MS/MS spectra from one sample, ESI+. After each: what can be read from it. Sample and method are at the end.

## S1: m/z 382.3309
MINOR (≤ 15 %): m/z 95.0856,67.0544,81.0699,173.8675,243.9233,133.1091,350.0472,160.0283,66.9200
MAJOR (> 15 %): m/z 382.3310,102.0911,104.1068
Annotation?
Composition C23H44NO3+; not identified further. RT = 332 s.
Annotated peaks: 67.0544 = C5H7+; 81.0699 = C6H9+; 95.0856 = C7H11+; 102.0911 = C5H12NO+; 104.1068 = C5H14NO+; 382.3310 = precursor

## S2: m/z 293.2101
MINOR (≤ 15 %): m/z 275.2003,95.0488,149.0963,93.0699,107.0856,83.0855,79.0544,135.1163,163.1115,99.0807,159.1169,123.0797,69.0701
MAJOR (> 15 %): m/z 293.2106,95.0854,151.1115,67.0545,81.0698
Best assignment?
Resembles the [M+H-H2O]+ spectrum of FA 18:2;O (m/z 279.2319); the precursor differs by +O -H2. That gives C18H29O3+. Treat the relationship as a lead only. RT = 333 s.
Annotated peaks: 67.0545 = C5H7+; 69.0701 = C5H9+; 79.0544 = C6H7+; 81.0698 = C6H9+; 83.0855 = C6H11+; 93.0699 = C7H9+; 95.0488 = C6H7O+; 95.0854 = C7H11+; 99.0807 = C6H11O+; 107.0856 = C8H11+; 123.0797 = C8H11O+; 135.1163 = C10H15+; 149.0963 = C10H13O+; 151.1115 = C10H15O+; 159.1169 = C12H15+; 163.1115 = C11H15O+; 275.2003 = C18H27O2+; 293.2106 = precursor

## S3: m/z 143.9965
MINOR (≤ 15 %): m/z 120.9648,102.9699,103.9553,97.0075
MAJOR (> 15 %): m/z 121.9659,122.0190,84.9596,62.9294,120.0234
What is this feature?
Not annotated. RT = 334 s

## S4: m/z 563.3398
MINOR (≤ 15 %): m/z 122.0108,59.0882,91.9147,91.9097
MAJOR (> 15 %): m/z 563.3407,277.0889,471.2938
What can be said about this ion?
Unknown. RT = 335 s

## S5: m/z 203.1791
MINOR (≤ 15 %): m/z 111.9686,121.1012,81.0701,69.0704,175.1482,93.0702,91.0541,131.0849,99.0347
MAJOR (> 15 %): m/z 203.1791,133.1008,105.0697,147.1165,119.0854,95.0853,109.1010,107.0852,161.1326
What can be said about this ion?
Composition C15H23+; not identified further. RT = 335 s.
Annotated peaks: 69.0704 = C5H9+; 81.0701 = C6H9+; 91.0541 = C7H7+; 93.0702 = C7H9+; 95.0853 = C7H11+; 105.0697 = C8H9+; 107.0852 = C8H11+; 109.1010 = C8H13+; 119.0854 = C9H11+; 121.1012 = C9H13+; 131.0849 = C10H11+; 133.1008 = C10H13+; 147.1165 = C11H15+; 161.1326 = C12H17+; 175.1482 = C13H19+; 203.1791 = precursor

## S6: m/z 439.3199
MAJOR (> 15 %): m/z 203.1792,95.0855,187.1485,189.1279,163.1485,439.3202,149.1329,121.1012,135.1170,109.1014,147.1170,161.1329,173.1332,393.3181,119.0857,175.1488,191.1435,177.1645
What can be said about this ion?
Composition C29H43O3+; not identified further. RT = 336 s.
Annotated peaks: 95.0855 = C7H11+; 109.1014 = C8H13+; 119.0857 = C9H11+; 121.1012 = C9H13+; 135.1170 = C10H15+; 147.1170 = C11H15+; 149.1329 = C11H17+; 161.1329 = C12H17+; 163.1485 = C12H19+; 173.1332 = C13H17+; 175.1488 = C13H19+; 177.1645 = C13H21+; 187.1485 = C14H19+; 189.1279 = C13H17O+; 191.1435 = C13H19O+; 203.1792 = C15H23+; 439.3202 = precursor

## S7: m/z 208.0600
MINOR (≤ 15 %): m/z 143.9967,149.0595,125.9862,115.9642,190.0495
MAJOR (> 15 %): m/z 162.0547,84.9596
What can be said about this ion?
Ion C10H10NO4+, likely [M+H]+ of C10H9NO4; structure open. RT = 338 s.
Structure candidates for C10H9NO4 [M+H]+, most likely first: 9% 2-(6-hydroxy-2-oxo-1,3-dihydroindol-3-yl)acetic acid, O=C(O)CC1C(=O)Nc2cc(O)ccc21; 6% 2-(7-hydroxy-2-oxo-1,3-dihydroindol-3-yl)acetic acid, O=C(O)CC1C(=O)Nc2c(O)cccc21; 4% 2-(5-hydroxy-2-oxo-1,3-dihydroindol-3-yl)acetic acid, O=C(O)CC1C(=O)Nc2ccc(O)cc21 (in silico); 3% 2-(5,6-dihydroxy-1H-indol-3-yl)acetic acid, O=C(O)Cc1c[nH]c2cc(O)c(O)cc12; 78% not listed
Annotated peaks: 149.0595 = C9H9O2+; 162.0547 = C9H8NO2+; 190.0495 = C10H8NO3+

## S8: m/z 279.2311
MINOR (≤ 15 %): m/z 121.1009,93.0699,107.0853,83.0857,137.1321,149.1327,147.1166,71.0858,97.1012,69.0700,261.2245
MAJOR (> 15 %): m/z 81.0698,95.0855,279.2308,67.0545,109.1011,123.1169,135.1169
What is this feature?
Composition C18H31O2+; not identified further. RT = 339 s.
Annotated peaks: 67.0545 = C5H7+; 69.0700 = C5H9+; 71.0858 = C5H11+; 81.0698 = C6H9+; 83.0857 = C6H11+; 93.0699 = C7H9+; 95.0855 = C7H11+; 97.1012 = C7H13+; 107.0853 = C8H11+; 109.1011 = C8H13+; 121.1009 = C9H13+; 123.1169 = C9H15+; 135.1169 = C10H15+; 137.1321 = C10H17+; 147.1166 = C11H15+; 149.1327 = C11H17+; 279.2308 = precursor

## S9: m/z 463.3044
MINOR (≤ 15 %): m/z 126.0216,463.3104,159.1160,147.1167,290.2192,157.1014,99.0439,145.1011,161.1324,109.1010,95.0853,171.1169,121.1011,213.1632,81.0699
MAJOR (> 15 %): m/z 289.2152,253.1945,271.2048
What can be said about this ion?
Ion C27H43O6+, likely [M+H]+ of C27H42O6; structure open. RT = 339 s.
Annotated peaks: 81.0699 = C6H9+; 95.0853 = C7H11+; 99.0439 = C5H7O2+; 109.1010 = C8H13+; 121.1011 = C9H13+; 145.1011 = C11H13+; 147.1167 = C11H15+; 157.1014 = C12H13+; 159.1160 = C12H15+; 161.1324 = C12H17+; 171.1169 = C13H15+; 213.1632 = C16H21+; 253.1945 = C19H25+; 271.2048 = C19H27O+; 289.2152 = C19H29O2+

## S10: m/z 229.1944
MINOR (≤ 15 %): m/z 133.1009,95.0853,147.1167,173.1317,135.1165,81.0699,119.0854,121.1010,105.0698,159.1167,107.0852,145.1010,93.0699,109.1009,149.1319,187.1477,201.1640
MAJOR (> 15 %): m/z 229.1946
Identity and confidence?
Composition C17H25+; not identified further. RT = 344 s.
Annotated peaks: 81.0699 = C6H9+; 93.0699 = C7H9+; 95.0853 = C7H11+; 105.0698 = C8H9+; 107.0852 = C8H11+; 109.1009 = C8H13+; 119.0854 = C9H11+; 121.1010 = C9H13+; 133.1009 = C10H13+; 135.1165 = C10H15+; 145.1010 = C11H13+; 147.1167 = C11H15+; 149.1319 = C11H17+; 159.1167 = C12H15+; 173.1317 = C13H17+; 187.1477 = C14H19+; 201.1640 = C15H21+; 229.1946 = precursor

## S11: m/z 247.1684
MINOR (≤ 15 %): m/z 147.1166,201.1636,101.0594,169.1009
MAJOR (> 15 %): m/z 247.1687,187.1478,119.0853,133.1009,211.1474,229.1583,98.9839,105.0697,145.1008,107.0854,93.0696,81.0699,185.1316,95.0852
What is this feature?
Composition C16H23O2+; not identified further. May be an in-source fragment. RT = 345 s.
Annotated peaks: 81.0699 = C6H9+; 93.0696 = C7H9+; 95.0852 = C7H11+; 101.0594 = C5H9O2+; 105.0697 = C8H9+; 107.0854 = C8H11+; 119.0853 = C9H11+; 133.1009 = C10H13+; 145.1008 = C11H13+; 147.1166 = C11H15+; 169.1009 = C13H13+; 185.1316 = C14H17+; 187.1478 = C14H19+; 201.1636 = C15H21+; 211.1474 = C16H19+; 229.1583 = C16H21O+; 247.1687 = precursor

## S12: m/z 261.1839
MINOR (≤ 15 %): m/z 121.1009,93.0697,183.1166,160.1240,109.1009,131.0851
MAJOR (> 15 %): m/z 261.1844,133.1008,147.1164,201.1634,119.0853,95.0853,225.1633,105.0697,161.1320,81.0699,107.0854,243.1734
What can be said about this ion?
Composition C17H25O2+; not identified further. May be an in-source fragment. RT = 345 s.
Annotated peaks: 81.0699 = C6H9+; 93.0697 = C7H9+; 95.0853 = C7H11+; 105.0697 = C8H9+; 107.0854 = C8H11+; 109.1009 = C8H13+; 119.0853 = C9H11+; 121.1009 = C9H13+; 131.0851 = C10H11+; 133.1008 = C10H13+; 147.1164 = C11H15+; 160.1240 = C12H16+•; 161.1320 = C12H17+; 183.1166 = C14H15+; 201.1634 = C15H21+; 225.1633 = C17H21+; 243.1734 = C17H23O+; 261.1844 = precursor

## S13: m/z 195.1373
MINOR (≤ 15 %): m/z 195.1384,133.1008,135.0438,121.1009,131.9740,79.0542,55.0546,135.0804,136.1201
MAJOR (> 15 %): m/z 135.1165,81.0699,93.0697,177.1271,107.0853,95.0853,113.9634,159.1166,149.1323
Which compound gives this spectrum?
Composition C12H19O2+; not identified further. RT = 345 s.
Annotated peaks: 55.0546 = C4H7+; 79.0542 = C6H7+; 81.0699 = C6H9+; 93.0697 = C7H9+; 95.0853 = C7H11+; 107.0853 = C8H11+; 121.1009 = C9H13+; 133.1008 = C10H13+; 135.0804 = C9H11O+; 135.1165 = C10H15+; 149.1323 = C11H17+; 159.1166 = C12H15+; 177.1271 = C12H17O+; 195.1384 = precursor

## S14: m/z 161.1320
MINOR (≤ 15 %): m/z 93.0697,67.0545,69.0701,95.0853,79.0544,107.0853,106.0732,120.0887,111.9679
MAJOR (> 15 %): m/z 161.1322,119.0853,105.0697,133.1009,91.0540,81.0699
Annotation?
Composition C12H17+; not identified further. May be an in-source fragment. RT = 345 s.
Annotated peaks: 67.0545 = C5H7+; 69.0701 = C5H9+; 79.0544 = C6H7+; 81.0699 = C6H9+; 91.0540 = C7H7+; 93.0697 = C7H9+; 95.0853 = C7H11+; 105.0697 = C8H9+; 107.0853 = C8H11+; 119.0853 = C9H11+; 133.1009 = C10H13+; 161.1322 = precursor

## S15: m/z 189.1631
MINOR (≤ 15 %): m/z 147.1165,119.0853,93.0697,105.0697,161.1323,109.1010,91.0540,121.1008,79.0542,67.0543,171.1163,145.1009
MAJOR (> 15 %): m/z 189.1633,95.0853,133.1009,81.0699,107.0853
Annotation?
Composition C14H21+; not identified further. RT = 346 s.
Annotated peaks: 67.0543 = C5H7+; 79.0542 = C6H7+; 81.0699 = C6H9+; 91.0540 = C7H7+; 93.0697 = C7H9+; 95.0853 = C7H11+; 105.0697 = C8H9+; 107.0853 = C8H11+; 109.1010 = C8H13+; 119.0853 = C9H11+; 121.1008 = C9H13+; 133.1009 = C10H13+; 145.1009 = C11H13+; 147.1165 = C11H15+; 161.1323 = C12H17+; 189.1633 = precursor

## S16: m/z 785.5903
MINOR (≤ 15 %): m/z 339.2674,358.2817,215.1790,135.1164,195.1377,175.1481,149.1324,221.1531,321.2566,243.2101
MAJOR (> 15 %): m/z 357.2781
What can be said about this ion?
Composition C48H81O8+; not identified further. RT = 347 s.
Structure candidates for C24H40O4 [2M+H]+, most likely first: 30% Deoxycholic acid, CC(CCC(=O)O)C1CCC2C3CCC4CC(O)CCC4(C)C3CC(O)C12C; 13% ChenoDeoxyCholic acid, CC(CCC(=O)O)C1CCC2C3C(O)CC4CC(O)CCC4(C)C3CCC12C; 5% Hyodeoxycholic acid, CC(CCC(=O)O)C1CCC2C3CC(O)C4CC(O)CCC4(C)C3CCC12C; 4% CC(CCC(=O)O)C1CCC2C3CCC4CC(O)CCC4(C)C3C(O)CC12C; 3% 1beta,3alpha-Dihydroxy-5beta-cholan-24-oic Acid, CC(CCC(=O)O)C1CCC2C3CCC4CC(O)CC(O)C4(C)C3CCC12C; 45% not listed
Annotated peaks: 135.1164 = C10H15+; 149.1324 = C11H17+; 175.1481 = C13H19+; 195.1377 = C12H19O2+; 215.1790 = C16H23+; 221.1531 = C14H21O2+; 243.2101 = C18H27+; 321.2566 = C24H33+; 339.2674 = C24H35O+; 357.2781 = C24H37O2+

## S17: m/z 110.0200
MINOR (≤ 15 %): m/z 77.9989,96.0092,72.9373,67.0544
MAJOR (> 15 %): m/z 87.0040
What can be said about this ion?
Unassigned. RT = 355 s

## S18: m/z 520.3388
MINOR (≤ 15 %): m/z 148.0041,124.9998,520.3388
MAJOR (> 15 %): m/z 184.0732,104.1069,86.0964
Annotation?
lysophosphatidylcholine; LPC 18:2; C26H50NO7P; [M+H]+. RT = 362 s.
Annotated peaks: 86.0964 = C5H12N+; 104.1069 = C5H14NO+; 124.9998 = C2H6O4P+; 184.0732 = C5H15NO4P+; 520.3388 = precursor

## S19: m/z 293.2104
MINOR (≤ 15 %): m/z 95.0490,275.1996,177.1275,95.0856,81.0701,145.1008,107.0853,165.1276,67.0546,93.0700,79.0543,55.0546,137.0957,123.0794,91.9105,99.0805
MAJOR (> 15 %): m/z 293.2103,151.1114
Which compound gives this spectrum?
Composition C18H29O3+; not identified further. RT = 363 s.
Annotated peaks: 55.0546 = C4H7+; 67.0546 = C5H7+; 79.0543 = C6H7+; 81.0701 = C6H9+; 93.0700 = C7H9+; 95.0490 = C6H7O+; 95.0856 = C7H11+; 99.0805 = C6H11O+; 107.0853 = C8H11+; 123.0794 = C8H11O+; 137.0957 = C9H13O+; 145.1008 = C11H13+; 151.1114 = C10H15O+; 165.1276 = C11H17O+; 177.1275 = C12H17O+; 275.1996 = C18H27O2+; 293.2103 = precursor

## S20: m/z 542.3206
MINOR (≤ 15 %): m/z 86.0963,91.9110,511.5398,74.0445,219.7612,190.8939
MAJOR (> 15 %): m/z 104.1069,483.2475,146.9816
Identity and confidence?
Ion C26H50NNaO7P+, likely [M+Na]+ of C26H50NO7P; structure open. RT = 363 s.
Annotated peaks: 86.0963 = C5H12N+; 104.1069 = C5H14NO+; 146.9816 = C2H5NaO4P+; 483.2475 = C23H41NaO7P+

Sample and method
Organism: Mus musculus
Mass spectrometer: Q Exactive
Sleep: ad libitum
Extract: methanol-water (1:1)
Method: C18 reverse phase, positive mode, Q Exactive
Time: necropsy
Treatment: MV
Strain: C57BL/6N
Material: stool
Latitude and longitude as deposited: 42.06 N, 87.67 W
Project: ONR Primary - Stool
